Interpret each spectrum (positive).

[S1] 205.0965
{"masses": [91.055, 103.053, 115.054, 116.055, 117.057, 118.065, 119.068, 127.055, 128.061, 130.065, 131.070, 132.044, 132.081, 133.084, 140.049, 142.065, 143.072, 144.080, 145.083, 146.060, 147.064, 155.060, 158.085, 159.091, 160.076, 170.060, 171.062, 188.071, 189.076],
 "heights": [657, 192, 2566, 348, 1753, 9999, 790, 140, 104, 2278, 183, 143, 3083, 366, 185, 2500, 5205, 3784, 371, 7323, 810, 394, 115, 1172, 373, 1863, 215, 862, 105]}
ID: Level 2: Tryptophan | C11H12N2O2 | [M+H]+ | NC(Cc1c[nH]c2ccccc12)C(=O)O. Belongs to Indoles and derivatives. Retention 0.8 min.
Annotated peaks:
91.055 = C7H7+
115.054 = C9H7+
118.065 = C8H8N+ (piece *c1c[nH]c2ccccc12)
127.055 = C10H7+
130.065 = C9H8N+ indolylmethyl (quinolinium)
132.081 = C9H10N+ (piece *Cc1c[nH]c2ccccc12)
142.065 = C10H8N+
144.080 = C10H10N+
146.060 = C9H8NO+
159.091 = C10H11N2+ tryptophan immonium
170.060 = C11H8NO+
188.071 = C11H10NO2+

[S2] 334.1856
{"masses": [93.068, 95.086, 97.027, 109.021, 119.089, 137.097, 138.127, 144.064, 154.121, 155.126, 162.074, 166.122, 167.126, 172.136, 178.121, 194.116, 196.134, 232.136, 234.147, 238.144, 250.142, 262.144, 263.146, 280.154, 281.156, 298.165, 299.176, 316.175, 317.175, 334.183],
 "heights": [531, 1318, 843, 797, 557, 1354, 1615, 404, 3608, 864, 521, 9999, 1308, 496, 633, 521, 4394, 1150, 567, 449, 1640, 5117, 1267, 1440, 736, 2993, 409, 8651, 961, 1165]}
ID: Ion C15H28NO7+, likely [M+H]+ of C15H27NO7; structure open. Retention 1.0 min.
Annotated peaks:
95.086 = C7H11+
97.027 = C5H5O2+
137.097 = C9H13O+
138.127 = C9H16N+
144.064 = C6H10NO3+
154.121 = C9H16NO+
162.074 = C6H12NO4+
166.122 = C10H16NO+
178.121 = C11H16NO+
196.134 = C11H18NO2+
234.147 = C14H20NO2+
238.144 = C13H20NO3+
250.142 = C14H20NO3+
262.144 = C15H20NO3+
280.154 = C15H22NO4+
281.156 = C12H25O7+
298.165 = C15H24NO5+
316.175 = C15H26NO6+
334.183 = C15H28NO7+ precursor

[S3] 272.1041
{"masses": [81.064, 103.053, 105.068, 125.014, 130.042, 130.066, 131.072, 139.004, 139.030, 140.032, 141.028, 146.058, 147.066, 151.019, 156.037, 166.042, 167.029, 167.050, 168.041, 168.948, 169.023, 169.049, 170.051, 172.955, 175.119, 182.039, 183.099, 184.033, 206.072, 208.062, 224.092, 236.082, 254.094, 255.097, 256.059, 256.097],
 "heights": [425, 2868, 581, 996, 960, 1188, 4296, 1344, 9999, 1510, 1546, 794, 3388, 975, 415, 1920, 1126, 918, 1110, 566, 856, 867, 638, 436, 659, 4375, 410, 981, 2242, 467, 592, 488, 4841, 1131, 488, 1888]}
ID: Ion C13H19ClNO3+, likely [M+H]+ of C13H18ClNO3; structure open. Retention 2.5 min.
Annotated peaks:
103.053 = C8H7+
125.014 = C7H6Cl+
130.042 = C6H9ClN+
130.066 = C9H8N+
139.030 = C8H8Cl+
146.058 = C9H8NO+
166.042 = C9H9ClN+
168.041 = C5H11ClNO3+
206.072 = C12H13ClN+
236.082 = C13H15ClNO+
254.094 = C13H17ClNO2+
Chance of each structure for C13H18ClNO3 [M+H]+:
2-(3-chlorophenyl)-4-hydroxy-3,5,5-trimethylmorpholin-2-ol, CC1N(O)C(C)(C)COC1(O)c1cccc(Cl)c1: 13%
CC(NC(C)(CO)CO)C(=O)c1cccc(Cl)c1 (in silico): 4%
not listed: 83%

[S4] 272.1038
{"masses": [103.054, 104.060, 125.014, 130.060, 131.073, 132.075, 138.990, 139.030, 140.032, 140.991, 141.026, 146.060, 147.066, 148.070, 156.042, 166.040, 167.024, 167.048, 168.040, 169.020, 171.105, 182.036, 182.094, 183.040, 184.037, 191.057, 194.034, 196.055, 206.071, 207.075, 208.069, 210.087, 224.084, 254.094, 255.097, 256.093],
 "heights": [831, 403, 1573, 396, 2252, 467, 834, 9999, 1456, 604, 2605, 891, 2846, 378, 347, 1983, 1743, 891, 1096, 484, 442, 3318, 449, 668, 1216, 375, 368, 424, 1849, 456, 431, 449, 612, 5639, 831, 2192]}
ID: Ion C13H19ClNO3+, likely [M+H]+ of C13H18ClNO3; structure open. Retention 2.5 min.
Annotated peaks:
103.054 = C8H7+
125.014 = C7H6Cl+
139.030 = C8H8Cl+
146.060 = C9H8NO+
167.024 = C9H8ClO+
167.048 = C6H12ClO3+
182.036 = C9H9ClNO+
224.084 = C12H15ClNO+
254.094 = C13H17ClNO2+
Chance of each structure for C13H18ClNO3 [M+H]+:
2-(3-chlorophenyl)-4-hydroxy-3,5,5-trimethylmorpholin-2-ol, CC1N(O)C(C)(C)COC1(O)c1cccc(Cl)c1: 13%
CC(NC(C)(CO)CO)C(=O)c1cccc(Cl)c1 (in silico): 4%
not listed: 83%

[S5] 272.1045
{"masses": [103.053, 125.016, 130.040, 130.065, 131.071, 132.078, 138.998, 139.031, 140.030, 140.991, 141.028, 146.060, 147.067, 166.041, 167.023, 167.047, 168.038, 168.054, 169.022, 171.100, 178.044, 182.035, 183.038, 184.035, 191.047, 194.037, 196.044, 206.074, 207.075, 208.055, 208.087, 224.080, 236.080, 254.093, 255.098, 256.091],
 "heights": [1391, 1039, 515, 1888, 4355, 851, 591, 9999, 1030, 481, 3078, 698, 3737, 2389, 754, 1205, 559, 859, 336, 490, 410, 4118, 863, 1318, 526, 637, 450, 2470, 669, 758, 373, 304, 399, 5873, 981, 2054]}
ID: Ion C13H19ClNO3+, likely [M+H]+ of C13H18ClNO3; structure open. Retention 2.6 min.
Annotated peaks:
103.053 = C8H7+
125.016 = C7H6Cl+
130.040 = C6H9ClN+
130.065 = C9H8N+
131.071 = C6H11O3+
139.031 = C8H8Cl+
146.060 = C9H8NO+
166.041 = C9H9ClN+
167.047 = C6H12ClO3+
171.100 = C9H15O3+
182.035 = C9H9ClNO+
191.047 = C8H12ClO3+
194.037 = C10H9ClNO+
206.074 = C12H13ClN+
254.093 = C13H17ClNO2+
Chance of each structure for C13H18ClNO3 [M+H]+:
2-(3-chlorophenyl)-4-hydroxy-3,5,5-trimethylmorpholin-2-ol, CC1N(O)C(C)(C)COC1(O)c1cccc(Cl)c1: 13%
CC(NC(C)(CO)CO)C(=O)c1cccc(Cl)c1 (in silico): 4%
not listed: 83%

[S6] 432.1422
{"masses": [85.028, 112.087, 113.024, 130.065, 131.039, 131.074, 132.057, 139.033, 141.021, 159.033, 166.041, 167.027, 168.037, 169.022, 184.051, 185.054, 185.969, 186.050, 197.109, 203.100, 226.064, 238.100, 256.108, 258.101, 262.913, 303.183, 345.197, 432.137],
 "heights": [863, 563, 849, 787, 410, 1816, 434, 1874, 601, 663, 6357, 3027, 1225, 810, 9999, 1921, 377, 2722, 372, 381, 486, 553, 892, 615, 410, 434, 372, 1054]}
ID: Ion C19H27ClNO8+, likely [M+H]+ of C19H26ClNO8; structure open. Likely class: Organooxygen compounds. Retention 2.7 min.
Annotated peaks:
85.028 = C4H5O2+
113.024 = C5H5O3+
130.065 = C9H8N+
132.057 = C6H11ClN+
139.033 = C8H8Cl+
166.041 = C9H9ClN+
167.027 = C9H8ClO+
184.051 = C9H11ClNO+
238.100 = C13H17ClNO+
256.108 = C13H19ClNO2+
432.137 = C19H27ClNO8+ precursor
Chance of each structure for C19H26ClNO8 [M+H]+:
CC(NC(C)(C)COC1OC(C(=O)O)C(O)C(O)C1O)C(=O)c1cccc(Cl)c1 (in silico): 16%
CC1NC(C)(C)COC1(OC1OC(C(=O)O)C(O)C(O)C1O)c1cccc(Cl)c1: 16%
not listed: 68%

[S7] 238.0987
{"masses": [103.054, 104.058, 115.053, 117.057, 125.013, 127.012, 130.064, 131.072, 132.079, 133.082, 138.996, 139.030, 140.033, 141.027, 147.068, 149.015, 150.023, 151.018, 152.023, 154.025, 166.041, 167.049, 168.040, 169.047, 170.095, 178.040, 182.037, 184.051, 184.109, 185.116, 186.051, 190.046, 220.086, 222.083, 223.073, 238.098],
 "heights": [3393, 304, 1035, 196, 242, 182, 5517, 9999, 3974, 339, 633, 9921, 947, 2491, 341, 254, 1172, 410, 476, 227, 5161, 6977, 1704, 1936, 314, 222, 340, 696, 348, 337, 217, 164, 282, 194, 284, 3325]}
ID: Ion formula C13H17ClNO+; adduct and structure open. Retention 3.0 min.
Annotated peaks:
103.054 = C8H7+
115.053 = C9H7+
130.064 = C9H8N+
132.079 = C9H10N+
138.996 = C7H4ClO+
139.030 = C8H8Cl+
166.041 = C9H9ClN+
184.051 = C9H11ClNO+
238.098 = C13H17ClNO+ precursor

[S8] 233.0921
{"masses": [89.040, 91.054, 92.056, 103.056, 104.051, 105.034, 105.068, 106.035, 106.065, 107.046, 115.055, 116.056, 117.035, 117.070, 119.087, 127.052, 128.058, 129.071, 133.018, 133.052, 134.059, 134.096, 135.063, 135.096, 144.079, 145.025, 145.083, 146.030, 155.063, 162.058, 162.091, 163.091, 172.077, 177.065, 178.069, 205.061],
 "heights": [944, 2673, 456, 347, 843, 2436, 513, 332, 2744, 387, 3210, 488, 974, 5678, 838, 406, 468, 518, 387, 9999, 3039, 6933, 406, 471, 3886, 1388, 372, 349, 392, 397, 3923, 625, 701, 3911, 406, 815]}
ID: C12H12N2O3, [M+H]+: Phenobarbital or an isomer (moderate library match). CCC1(c2ccccc2)C(=O)NC(=O)NC1=O. Belongs to Diazines. Retention 3.4 min.
Annotated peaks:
89.040 = C7H5+
91.054 = C7H7+
104.051 = C7H6N+
105.034 = C7H5O+
105.068 = C8H9+
106.065 = C7H8N+
115.055 = C9H7+
117.035 = C8H5O+
117.070 = C9H9+
129.071 = C10H9+
134.059 = C8H8NO+
134.096 = C9H12N+
144.079 = C10H10N+
162.091 = C10H12NO+
172.077 = C11H10NO+
177.065 = C9H9N2O2+
205.061 = C10H9N2O3+

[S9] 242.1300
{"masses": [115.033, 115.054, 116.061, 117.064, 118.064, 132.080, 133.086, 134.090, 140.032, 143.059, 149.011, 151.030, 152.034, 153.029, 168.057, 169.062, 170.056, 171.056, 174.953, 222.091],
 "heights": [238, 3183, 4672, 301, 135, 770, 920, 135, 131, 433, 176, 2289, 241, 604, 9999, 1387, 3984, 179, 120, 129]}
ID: Best structure, with high confidence: threo-Dihydrobupropion, CC(NC(C)(C)C)C(O)c1cccc(Cl)c1 (C13H20ClNO, [M+H]+). Likely class: Benzene and substituted derivatives. Retention 3.6 min.
Annotated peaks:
115.054 = C9H7+
132.080 = C9H10N+
168.057 = C9H11ClN+
Chance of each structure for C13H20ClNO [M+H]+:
threo-Dihydrobupropion, CC(NC(C)(C)C)C(O)c1cccc(Cl)c1: 96%
not listed: 4%

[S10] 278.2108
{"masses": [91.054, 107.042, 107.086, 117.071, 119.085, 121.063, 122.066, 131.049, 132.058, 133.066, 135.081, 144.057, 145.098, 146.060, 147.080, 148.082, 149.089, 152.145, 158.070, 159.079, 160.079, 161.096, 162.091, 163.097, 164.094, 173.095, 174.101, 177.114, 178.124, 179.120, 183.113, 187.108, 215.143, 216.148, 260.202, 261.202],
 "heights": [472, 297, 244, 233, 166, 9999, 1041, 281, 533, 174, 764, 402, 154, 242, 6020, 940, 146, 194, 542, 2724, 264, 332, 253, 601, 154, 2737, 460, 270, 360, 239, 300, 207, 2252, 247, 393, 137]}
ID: [M+H]+ of Venlafaxine (C17H27NO2); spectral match. COc1ccc(C(CN(C)C)C2(O)CCCCC2)cc1. Class: Benzenoids / Phenol ethers. Retention 3.6 min.
Annotated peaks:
117.071 = C9H9+
119.085 = C9H11+
121.063 = C8H9O+
131.049 = C9H7O+
133.066 = C9H9O+
135.081 = C9H11O+
147.080 = C10H11O+
152.145 = C10H18N+
161.096 = C11H13O+
162.091 = C10H12NO+
178.124 = C11H16NO+ (piece *C(CN(C)C)c1ccc(OC)cc1)
215.143 = C15H19O+
260.202 = C17H26NO+

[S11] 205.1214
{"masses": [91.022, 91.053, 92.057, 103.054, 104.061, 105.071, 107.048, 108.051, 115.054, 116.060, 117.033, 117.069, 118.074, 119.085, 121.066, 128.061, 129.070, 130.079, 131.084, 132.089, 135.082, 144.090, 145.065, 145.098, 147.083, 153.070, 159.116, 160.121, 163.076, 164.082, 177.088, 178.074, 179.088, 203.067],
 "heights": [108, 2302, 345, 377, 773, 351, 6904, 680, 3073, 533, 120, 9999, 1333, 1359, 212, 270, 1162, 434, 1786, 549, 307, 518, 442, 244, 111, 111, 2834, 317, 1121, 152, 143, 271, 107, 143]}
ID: Best structure, with high confidence: 2-Hydroxyibuprofen, CC(C(=O)O)c1ccc(CC(C)(C)O)cc1 (C13H18O3, [M+H-H2O]+). Likely class: Phenylpropanoic acids. Retention 3.9 min.
Annotated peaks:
91.053 = C7H7+ benzyl/tropylium
107.048 = C7H7O+
115.054 = C9H7+
117.069 = C9H9+
119.085 = C9H11+
129.070 = C10H9+
131.084 = C10H11+
145.065 = C10H9O+
159.116 = C12H15+
163.076 = C10H11O2+
Chance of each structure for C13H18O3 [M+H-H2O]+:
2-Hydroxyibuprofen, CC(C(=O)O)c1ccc(CC(C)(C)O)cc1: 90%
not listed: 10%

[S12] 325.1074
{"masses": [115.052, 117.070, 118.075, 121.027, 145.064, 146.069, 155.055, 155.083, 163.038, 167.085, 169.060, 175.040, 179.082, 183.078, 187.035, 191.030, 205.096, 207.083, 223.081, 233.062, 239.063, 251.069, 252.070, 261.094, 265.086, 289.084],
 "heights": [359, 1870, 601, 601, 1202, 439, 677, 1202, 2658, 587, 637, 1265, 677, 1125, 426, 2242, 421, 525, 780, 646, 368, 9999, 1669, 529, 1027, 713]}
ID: Ion C19H17O5+, likely [M+H]+ of C19H16O5; structure open. Likely class: Coumarins and derivatives. Retention 4.4 min.
Annotated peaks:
117.070 = C9H9+
121.027 = C7H5O2+
145.064 = C10H9O+
163.038 = C9H7O3+
167.085 = C13H11+
175.040 = C10H7O3+
233.062 = C16H9O2+
251.069 = C16H11O3+
265.086 = C17H13O3+
289.084 = C19H13O3+
Chance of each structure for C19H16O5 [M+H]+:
R-10-Hydroxywarfarin, CC(=O)C(O)C(c1ccccc1)c1c(O)c2ccccc2oc1=O: 30%
methyl 3-(4-hydroxy-2-oxochromen-3-yl)-3-phenylpropanoate, COC(=O)CC(c1ccccc1)c1c(O)c2ccccc2oc1=O: 17%
4-hydroxy-3-(4-hydroxy-3-oxo-1-phenylbutyl)chromen-2-one, O=C(CO)CC(c1ccccc1)c1c(O)c2ccccc2oc1=O (in silico): 3%
not listed: 50%

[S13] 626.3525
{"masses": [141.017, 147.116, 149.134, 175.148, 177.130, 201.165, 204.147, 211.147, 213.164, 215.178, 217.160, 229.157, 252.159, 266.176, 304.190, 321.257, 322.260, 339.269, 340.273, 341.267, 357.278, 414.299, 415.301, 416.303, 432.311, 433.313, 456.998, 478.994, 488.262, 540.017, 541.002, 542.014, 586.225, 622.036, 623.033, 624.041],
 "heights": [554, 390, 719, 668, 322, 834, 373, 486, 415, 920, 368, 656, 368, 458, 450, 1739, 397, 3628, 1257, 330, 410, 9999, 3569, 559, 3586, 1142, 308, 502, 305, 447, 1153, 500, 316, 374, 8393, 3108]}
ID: Ion C32H52NO11+, likely [M+H]+ of C32H51NO11; structure open. Likely class: Steroids and steroid derivatives. Retention 4.8 min.
Annotated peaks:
141.017 = C6H5O4+
175.148 = C13H19+
201.165 = C15H21+
211.147 = C16H19+
213.164 = C16H21+
215.178 = C16H23+
229.157 = C16H21O+
266.176 = C15H24NO3+
304.190 = C18H26NO3+
321.257 = C24H33+
339.269 = C24H35O+
357.278 = C24H37O2+
414.299 = C26H40NO3+
432.311 = C26H42NO4+
Chance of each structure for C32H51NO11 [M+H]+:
Glycochenodeoxycholic acid 3-glucuronide, CC(CCC(=O)NCC(=O)O)C1CCC2C3C(O)CC4CC(OC5OC(C(=O)O)C(O)C(O)C5O)CCC4(C)C3CCC12C: 23%
CC(CCC(=O)NCC(=O)O)C1CCC2C3CCC4CC(OC5OC(C(=O)O)C(O)C(O)C5O)CCC4(C)C3CC(O)C12C (in silico): 8%
not listed: 69%

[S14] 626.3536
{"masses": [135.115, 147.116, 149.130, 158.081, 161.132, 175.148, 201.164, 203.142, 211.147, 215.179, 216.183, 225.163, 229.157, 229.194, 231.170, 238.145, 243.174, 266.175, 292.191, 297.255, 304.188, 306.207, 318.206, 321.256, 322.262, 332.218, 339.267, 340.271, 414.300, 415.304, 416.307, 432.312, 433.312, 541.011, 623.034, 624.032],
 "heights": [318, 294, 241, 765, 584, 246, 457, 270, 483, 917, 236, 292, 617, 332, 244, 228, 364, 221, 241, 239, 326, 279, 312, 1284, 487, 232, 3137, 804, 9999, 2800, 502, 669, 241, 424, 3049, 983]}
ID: Ion C32H52NO11+, likely [M+H]+ of C32H51NO11; structure open. Likely class: Steroids and steroid derivatives. Retention 4.9 min.
Annotated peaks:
158.081 = C7H12NO3+
161.132 = C12H17+
201.164 = C15H21+
211.147 = C16H19+
215.179 = C16H23+
229.157 = C16H21O+
321.256 = C24H33+
339.267 = C24H35O+
414.300 = C26H40NO3+
432.312 = C26H42NO4+
Chance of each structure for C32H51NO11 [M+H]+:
Glycochenodeoxycholic acid 3-glucuronide, CC(CCC(=O)NCC(=O)O)C1CCC2C3C(O)CC4CC(OC5OC(C(=O)O)C(O)C(O)C5O)CCC4(C)C3CCC12C: 23%
CC(CCC(=O)NCC(=O)O)C1CCC2C3CCC4CC(OC5OC(C(=O)O)C(O)C(O)C5O)CCC4(C)C3CC(O)C12C (in silico): 13%
not listed: 64%

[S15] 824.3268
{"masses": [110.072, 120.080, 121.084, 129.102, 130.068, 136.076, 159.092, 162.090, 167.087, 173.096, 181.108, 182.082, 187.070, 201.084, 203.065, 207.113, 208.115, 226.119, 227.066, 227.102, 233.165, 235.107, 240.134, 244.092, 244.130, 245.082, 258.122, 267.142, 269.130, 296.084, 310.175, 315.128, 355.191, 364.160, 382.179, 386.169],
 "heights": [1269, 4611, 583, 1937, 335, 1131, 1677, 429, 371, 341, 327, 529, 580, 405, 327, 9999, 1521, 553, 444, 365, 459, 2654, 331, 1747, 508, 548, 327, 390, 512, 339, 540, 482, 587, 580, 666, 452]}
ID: No annotation. Retention 5.2 min.

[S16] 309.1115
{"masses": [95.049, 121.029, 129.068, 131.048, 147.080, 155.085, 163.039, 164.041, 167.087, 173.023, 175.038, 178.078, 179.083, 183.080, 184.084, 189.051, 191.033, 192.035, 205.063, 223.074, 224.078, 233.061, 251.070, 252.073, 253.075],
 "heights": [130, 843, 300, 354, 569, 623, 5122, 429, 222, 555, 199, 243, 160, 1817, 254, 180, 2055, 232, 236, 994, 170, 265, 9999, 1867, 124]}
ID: Ion formula C19H17O4+; adduct and structure open. Retention 5.3 min.
Annotated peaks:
121.029 = C7H5O2+
147.080 = C10H11O+
155.085 = C12H11+
163.039 = C9H7O3+
183.080 = C13H11O+
191.033 = C10H7O4+
223.074 = C15H11O2+
251.070 = C16H11O3+

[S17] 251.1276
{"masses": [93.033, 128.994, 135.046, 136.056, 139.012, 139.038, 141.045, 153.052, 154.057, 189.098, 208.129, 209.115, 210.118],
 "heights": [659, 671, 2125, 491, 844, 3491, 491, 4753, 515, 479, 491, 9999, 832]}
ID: Ion formula C14H19O4+; adduct and structure open. Another ion of the same compound would help confirm this. Retention 5.4 min.
Annotated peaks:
93.033 = C6H5O+
139.038 = C7H7O3+
209.115 = C12H17O3+

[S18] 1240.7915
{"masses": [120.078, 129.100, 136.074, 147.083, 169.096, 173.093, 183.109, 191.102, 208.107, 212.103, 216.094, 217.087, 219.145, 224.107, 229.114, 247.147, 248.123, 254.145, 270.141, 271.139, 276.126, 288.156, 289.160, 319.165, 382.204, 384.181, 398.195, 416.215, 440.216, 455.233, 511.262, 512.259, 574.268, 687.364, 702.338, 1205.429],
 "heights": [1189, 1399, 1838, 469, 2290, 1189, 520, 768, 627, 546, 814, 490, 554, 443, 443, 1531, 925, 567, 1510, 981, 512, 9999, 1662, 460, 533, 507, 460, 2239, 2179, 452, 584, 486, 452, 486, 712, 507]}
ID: Not annotated. Retention 5.6 min.

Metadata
Source: Homo sapiens
MS platform: maXis
Material: plasma
Title: S aureus infection biomarkers
Keywords: GNPS, Metabolomics, plasma, human
Accession: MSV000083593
